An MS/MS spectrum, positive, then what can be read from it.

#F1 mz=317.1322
83.0736 <0.074>  84.0814 <0.057> [C5H10N+]  98.0606 <0.025>  157.0891 <0.036>  170.0965 <0.045>  171.1044 <0.897>  172.0759 <0.046> [C11H10NO+]  174.0915 <0.048> [C11H12NO+]  186.0916 <1.000> [C12H12NO+]  203.0943 <0.084>  220.0795 <0.023>  235.0662 <0.020>  302.1084 <0.048>  317.1322 <0.737> [precursor]
Likely formula C17H20N2O2S ([M+H]+, ion C17H21N2O2S+). Class: Naphthalenes. RT = 29.3 min

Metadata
Source given for the study: environmental samples
Material: fracking fluid
Method: amino acid targeted analysis
Data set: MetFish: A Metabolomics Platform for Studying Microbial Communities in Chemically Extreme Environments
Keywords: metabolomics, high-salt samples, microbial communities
